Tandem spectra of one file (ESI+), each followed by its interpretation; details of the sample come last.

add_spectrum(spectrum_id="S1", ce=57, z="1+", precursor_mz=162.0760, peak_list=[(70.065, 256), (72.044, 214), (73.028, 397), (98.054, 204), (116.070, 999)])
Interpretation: Ion C6H12NO4+, likely [M+H]+ of C6H11NO4; structure open. Likely class: Carboxylic acids and derivatives. Retention 497 s.
Possible structures for C6H11NO4 [M+H]+ (probability): CC(CC(N)C(=O)O)C(=O)O (0.30); not listed (0.70)
Annotated peaks: 116.070 C5H10NO2+; 73.028 C3H5O2+; 72.044 C3H6NO+; 70.065 C4H8N+

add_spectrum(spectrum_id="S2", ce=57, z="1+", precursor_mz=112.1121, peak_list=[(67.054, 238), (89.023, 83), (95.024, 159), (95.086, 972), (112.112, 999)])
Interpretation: The ion is C7H14N+. Retention 502 s.
Annotated peaks: 112.112 C7H14N+ precursor; 95.086 C7H11+; 67.054 C5H7+

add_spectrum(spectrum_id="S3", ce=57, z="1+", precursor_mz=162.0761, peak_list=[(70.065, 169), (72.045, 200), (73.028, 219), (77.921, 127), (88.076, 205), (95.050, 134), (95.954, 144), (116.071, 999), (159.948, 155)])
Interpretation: Ion C6H12NO4+, likely [M+H]+ of C6H11NO4; structure open. Likely class: Carboxylic acids and derivatives. Retention 510 s.
Annotated peaks: 116.071 C5H10NO2+; 88.076 C4H10NO+; 73.028 C3H5O2+; 72.045 C3H6NO+; 70.065 C4H8N+

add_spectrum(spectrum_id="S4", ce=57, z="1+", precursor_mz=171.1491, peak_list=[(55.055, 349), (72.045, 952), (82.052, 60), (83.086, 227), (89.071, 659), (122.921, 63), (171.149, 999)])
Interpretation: Ion C9H19N2O+, likely [M+H]+ of C9H18N2O; structure open. Retention 506 s.
Possible structures for C9H18N2O [M+H]+ (probability): 3-Cyclohexyl-1,1-dimethylurea, CN(C)C(=O)NC1CCCCC1 (0.28); not listed (0.72)
Annotated peaks: 171.149 C9H19N2O+ precursor; 89.071 C3H9N2O+; 83.086 C6H11+; 72.045 C3H6NO+; 55.055 C4H7+

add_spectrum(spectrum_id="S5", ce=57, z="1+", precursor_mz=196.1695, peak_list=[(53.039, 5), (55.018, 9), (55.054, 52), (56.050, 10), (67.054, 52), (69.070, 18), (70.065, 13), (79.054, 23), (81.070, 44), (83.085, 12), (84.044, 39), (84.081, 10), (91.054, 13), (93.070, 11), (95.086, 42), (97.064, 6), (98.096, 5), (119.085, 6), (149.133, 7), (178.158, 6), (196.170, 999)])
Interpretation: Ion C12H22NO+, likely [M+H]+ of C12H21NO; structure open. Retention 504 s.
Possible structures for C12H21NO [M+H]+ (probability): 5-[(E)-oct-1-enyl]pyrrolidin-2-one, CCCCCCC=CC1CCC(=O)N1 (0.16); not listed (0.84)
Annotated peaks: 196.170 C12H22NO+ precursor; 178.158 C12H20N+; 149.133 C11H17+; 119.085 C9H11+; 98.096 C6H12N+; 97.064 C6H9O+; 95.086 C7H11+; 93.070 C7H9+; 91.054 C7H7+; 84.081 C5H10N+; 84.044 C4H6NO+; 83.085 C6H11+; 81.070 C6H9+; 79.054 C6H7+; 70.065 C4H8N+; 69.070 C5H9+; 67.054 C5H7+; 56.050 C3H6N+; 55.054 C4H7+; 55.018 C3H3O+; 53.039 C4H5+

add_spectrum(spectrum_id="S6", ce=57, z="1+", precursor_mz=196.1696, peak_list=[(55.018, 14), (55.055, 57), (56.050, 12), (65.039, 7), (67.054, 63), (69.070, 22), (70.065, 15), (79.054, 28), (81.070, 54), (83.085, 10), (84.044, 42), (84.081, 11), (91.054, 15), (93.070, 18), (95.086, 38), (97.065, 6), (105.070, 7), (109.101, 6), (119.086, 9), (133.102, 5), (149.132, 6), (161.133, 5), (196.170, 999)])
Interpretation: Ion C12H22NO+, likely [M+H]+ of C12H21NO; structure open. Retention 508 s.
Possible structures for C12H21NO [M+H]+ (probability): 5-[(E)-oct-1-enyl]pyrrolidin-2-one, CCCCCCC=CC1CCC(=O)N1 (0.16); not listed (0.84)
Annotated peaks: 196.170 C12H22NO+ precursor; 161.133 C12H17+; 149.132 C11H17+; 133.102 C10H13+; 119.086 C9H11+; 109.101 C8H13+; 105.070 C8H9+; 97.065 C6H9O+; 95.086 C7H11+; 93.070 C7H9+; 91.054 C7H7+; 84.081 C5H10N+; 84.044 C4H6NO+; 83.085 C6H11+; 81.070 C6H9+; 79.054 C6H7+; 70.065 C4H8N+; 69.070 C5H9+; 67.054 C5H7+; 65.039 C5H5+; 56.050 C3H6N+; 55.055 C4H7+; 55.018 C3H3O+

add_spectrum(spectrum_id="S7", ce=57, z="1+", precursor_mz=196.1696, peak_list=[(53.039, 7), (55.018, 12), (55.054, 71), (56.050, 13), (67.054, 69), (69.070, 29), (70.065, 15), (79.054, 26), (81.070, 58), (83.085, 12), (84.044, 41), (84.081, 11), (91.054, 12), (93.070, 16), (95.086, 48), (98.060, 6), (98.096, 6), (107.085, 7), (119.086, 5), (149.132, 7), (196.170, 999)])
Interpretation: Ion C12H22NO+, likely [M+H]+ of C12H21NO; structure open. Retention 499 s.
Possible structures for C12H21NO [M+H]+ (probability): 5-[(E)-oct-1-enyl]pyrrolidin-2-one, CCCCCCC=CC1CCC(=O)N1 (0.17); not listed (0.83)
Annotated peaks: 196.170 C12H22NO+ precursor; 149.132 C11H17+; 119.086 C9H11+; 107.085 C8H11+; 98.096 C6H12N+; 98.060 C5H8NO+; 95.086 C7H11+; 93.070 C7H9+; 91.054 C7H7+; 84.081 C5H10N+; 84.044 C4H6NO+; 83.085 C6H11+; 81.070 C6H9+; 79.054 C6H7+; 70.065 C4H8N+; 69.070 C5H9+; 67.054 C5H7+; 56.050 C3H6N+; 55.054 C4H7+; 55.018 C3H3O+; 53.039 C4H5+

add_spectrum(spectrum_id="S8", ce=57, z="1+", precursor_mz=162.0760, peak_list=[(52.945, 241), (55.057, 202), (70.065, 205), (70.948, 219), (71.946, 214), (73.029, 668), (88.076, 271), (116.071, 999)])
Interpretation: The ion is C6H12NO4+. Likely class: Carboxylic acids and derivatives. Retention 502 s.
Annotated peaks: 116.071 C5H10NO2+; 88.076 C4H10NO+; 73.029 C3H5O2+; 70.065 C4H8N+

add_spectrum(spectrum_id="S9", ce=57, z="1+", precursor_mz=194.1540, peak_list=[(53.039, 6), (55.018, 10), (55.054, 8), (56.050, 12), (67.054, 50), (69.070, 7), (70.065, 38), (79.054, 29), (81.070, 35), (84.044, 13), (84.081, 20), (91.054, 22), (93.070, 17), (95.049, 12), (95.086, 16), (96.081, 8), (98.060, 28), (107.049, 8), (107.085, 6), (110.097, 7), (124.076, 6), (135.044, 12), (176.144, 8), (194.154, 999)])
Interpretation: Ion C12H20NO+, likely [M+H]+ of C12H19NO; structure open. Retention 511 s.
Possible structures for C12H19NO [M+H]+ (probability): 1-azatricyclo[7.3.1.05,13]tridecan-2-one, O=C1CCC2CCCC3CCCN1C32 (0.15); 4-methyl-9-azatricyclo[7.3.0.03,5]dodecan-8-one, CC1C2CCC(=O)N3CCCC3CC12 (0.06); C=CCC1CCCC(=O)N2CCCC12 (0.05); not listed (0.74)
Annotated peaks: 194.154 C12H20NO+ precursor; 176.144 C12H18N+; 124.076 C7H10NO+; 110.097 C7H12N+; 107.085 C8H11+; 107.049 C7H7O+; 98.060 C5H8NO+; 96.081 C6H10N+; 95.086 C7H11+; 95.049 C6H7O+; 93.070 C7H9+; 91.054 C7H7+; 84.081 C5H10N+; 84.044 C4H6NO+; 81.070 C6H9+; 79.054 C6H7+; 70.065 C4H8N+; 69.070 C5H9+; 67.054 C5H7+; 56.050 C3H6N+; 55.054 C4H7+; 55.018 C3H3O+; 53.039 C4H5+

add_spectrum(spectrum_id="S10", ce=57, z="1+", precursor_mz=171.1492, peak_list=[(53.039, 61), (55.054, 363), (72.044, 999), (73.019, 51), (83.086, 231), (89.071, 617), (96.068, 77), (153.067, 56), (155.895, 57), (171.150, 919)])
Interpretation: Ion C9H19N2O+, likely [M+H]+ of C9H18N2O; structure open. Retention 497 s.
Possible structures for C9H18N2O [M+H]+ (probability): 3-Cyclohexyl-1,1-dimethylurea, CN(C)C(=O)NC1CCCCC1 (0.27); not listed (0.73)
Annotated peaks: 171.150 C9H19N2O+ precursor; 89.071 C3H9N2O+; 83.086 C6H11+; 72.044 C3H6NO+; 55.054 C4H7+; 53.039 C4H5+

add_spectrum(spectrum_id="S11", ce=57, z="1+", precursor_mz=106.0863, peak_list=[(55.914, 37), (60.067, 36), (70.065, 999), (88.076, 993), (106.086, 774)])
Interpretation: Ion C4H12NO2+, likely [M+H]+ of C4H11NO2; structure open. Retention 503 s.
Possible structures for C4H11NO2 [M+H]+ (probability): Diethanolamine, OCCNCCO (0.07); 1-[hydroxy(methyl)amino]propan-2-ol, CC(O)CN(C)O (0.07); 1-aminobutane-1,3-diol, CC(O)CC(N)O (0.05); 1-(methylamino)propane-2,2-diol, CNCC(C)(O)O (0.04); 2-(methylamino)propane-1,1-diol, CNC(C)C(O)O (0.03); not listed (0.74)
Annotated peaks: 106.086 C4H12NO2+ precursor; 88.076 C4H10NO+; 70.065 C4H8N+

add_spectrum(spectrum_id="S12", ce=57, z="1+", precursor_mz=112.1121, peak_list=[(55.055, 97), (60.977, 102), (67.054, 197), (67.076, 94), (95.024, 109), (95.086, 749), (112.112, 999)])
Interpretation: The ion is C7H14N+. Retention 507 s.
Annotated peaks: 112.112 C7H14N+ precursor; 95.086 C7H11+; 67.054 C5H7+; 55.055 C4H7+

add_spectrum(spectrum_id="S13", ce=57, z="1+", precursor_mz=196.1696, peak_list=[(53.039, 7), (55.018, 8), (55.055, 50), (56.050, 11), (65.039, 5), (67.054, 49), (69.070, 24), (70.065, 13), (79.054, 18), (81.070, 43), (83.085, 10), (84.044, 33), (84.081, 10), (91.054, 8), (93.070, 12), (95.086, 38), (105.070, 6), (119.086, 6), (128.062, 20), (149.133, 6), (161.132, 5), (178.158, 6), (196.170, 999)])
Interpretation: The ion is C12H22NO+. Retention 512 s.
Annotated peaks: 196.170 C12H22NO+ precursor; 178.158 C12H20N+; 161.132 C12H17+; 149.133 C11H17+; 119.086 C9H11+; 105.070 C8H9+; 95.086 C7H11+; 93.070 C7H9+; 91.054 C7H7+; 84.081 C5H10N+; 84.044 C4H6NO+; 83.085 C6H11+; 81.070 C6H9+; 79.054 C6H7+; 70.065 C4H8N+; 69.070 C5H9+; 67.054 C5H7+; 65.039 C5H5+; 56.050 C3H6N+; 55.055 C4H7+; 55.018 C3H3O+; 53.039 C4H5+

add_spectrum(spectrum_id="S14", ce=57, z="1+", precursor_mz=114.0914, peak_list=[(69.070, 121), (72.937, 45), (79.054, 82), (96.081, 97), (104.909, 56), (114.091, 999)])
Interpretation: The ion is C6H12NO+. Retention 505 s.
Annotated peaks: 114.091 C6H12NO+ precursor; 96.081 C6H10N+; 79.054 C6H7+; 69.070 C5H9+

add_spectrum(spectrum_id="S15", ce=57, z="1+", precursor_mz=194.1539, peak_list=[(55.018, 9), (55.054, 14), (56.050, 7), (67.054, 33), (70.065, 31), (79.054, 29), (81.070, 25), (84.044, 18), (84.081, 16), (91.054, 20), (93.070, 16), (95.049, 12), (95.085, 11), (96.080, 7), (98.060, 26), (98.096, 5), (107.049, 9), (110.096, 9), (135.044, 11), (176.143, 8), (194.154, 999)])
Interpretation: Ion C12H20NO+, likely [M+H]+ of C12H19NO; structure open. Retention 502 s.
Possible structures for C12H19NO [M+H]+ (probability): 1-azatricyclo[7.3.1.05,13]tridecan-2-one, O=C1CCC2CCCC3CCCN1C32 (0.15); 4-methyl-9-azatricyclo[7.3.0.03,5]dodecan-8-one, CC1C2CCC(=O)N3CCCC3CC12 (0.06); C=CCC1CCCC(=O)N2CCCC12 (0.05); not listed (0.74)
Annotated peaks: 194.154 C12H20NO+ precursor; 176.143 C12H18N+; 110.096 C7H12N+; 107.049 C7H7O+; 98.096 C6H12N+; 98.060 C5H8NO+; 96.080 C6H10N+; 95.085 C7H11+; 95.049 C6H7O+; 93.070 C7H9+; 91.054 C7H7+; 84.081 C5H10N+; 84.044 C4H6NO+; 81.070 C6H9+; 79.054 C6H7+; 70.065 C4H8N+; 67.054 C5H7+; 56.050 C3H6N+; 55.054 C4H7+; 55.018 C3H3O+

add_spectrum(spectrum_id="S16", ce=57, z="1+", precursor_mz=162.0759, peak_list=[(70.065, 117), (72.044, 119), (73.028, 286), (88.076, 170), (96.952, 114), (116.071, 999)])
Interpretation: Ion C6H12NO4+, likely [M+H]+ of C6H11NO4; structure open. Likely class: Carboxylic acids and derivatives. Retention 506 s.
Annotated peaks: 116.071 C5H10NO2+; 88.076 C4H10NO+; 73.028 C3H5O2+; 72.044 C3H6NO+; 70.065 C4H8N+

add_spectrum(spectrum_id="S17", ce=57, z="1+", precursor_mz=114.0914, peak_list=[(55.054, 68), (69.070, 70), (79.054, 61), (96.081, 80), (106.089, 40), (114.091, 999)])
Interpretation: The ion is C6H12NO+. Retention 500 s.
Annotated peaks: 114.091 C6H12NO+ precursor; 96.081 C6H10N+; 79.054 C6H7+; 69.070 C5H9+; 55.054 C4H7+

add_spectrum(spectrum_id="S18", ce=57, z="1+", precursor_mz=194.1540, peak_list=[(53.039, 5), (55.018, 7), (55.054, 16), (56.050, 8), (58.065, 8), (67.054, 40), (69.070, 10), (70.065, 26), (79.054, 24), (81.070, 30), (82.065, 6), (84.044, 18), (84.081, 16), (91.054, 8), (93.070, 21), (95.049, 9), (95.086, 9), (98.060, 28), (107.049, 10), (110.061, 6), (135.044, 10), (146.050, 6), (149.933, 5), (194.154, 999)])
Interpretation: Ion C12H20NO+, likely [M+H]+ of C12H19NO; structure open. Retention 498 s.
Possible structures for C12H19NO [M+H]+ (probability): 1-azatricyclo[7.3.1.05,13]tridecan-2-one, O=C1CCC2CCCC3CCCN1C32 (0.15); 4-methyl-9-azatricyclo[7.3.0.03,5]dodecan-8-one, CC1C2CCC(=O)N3CCCC3CC12 (0.06); C=CCC1CCCC(=O)N2CCCC12 (0.05); not listed (0.74)
Annotated peaks: 194.154 C12H20NO+ precursor; 110.061 C6H8NO+; 107.049 C7H7O+; 98.060 C5H8NO+; 95.086 C7H11+; 95.049 C6H7O+; 93.070 C7H9+; 91.054 C7H7+; 84.081 C5H10N+; 84.044 C4H6NO+; 82.065 C5H8N+; 81.070 C6H9+; 79.054 C6H7+; 70.065 C4H8N+; 69.070 C5H9+; 67.054 C5H7+; 58.065 C3H8N+; 56.050 C3H6N+; 55.054 C4H7+; 55.018 C3H3O+; 53.039 C4H5+

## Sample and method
Acquired on: Thermo Q Exactive HF hybrid Orbitrap
Study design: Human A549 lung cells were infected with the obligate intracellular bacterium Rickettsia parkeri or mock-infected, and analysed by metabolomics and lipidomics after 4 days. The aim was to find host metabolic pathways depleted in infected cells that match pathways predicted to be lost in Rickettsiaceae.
This injection: run type: blank
Data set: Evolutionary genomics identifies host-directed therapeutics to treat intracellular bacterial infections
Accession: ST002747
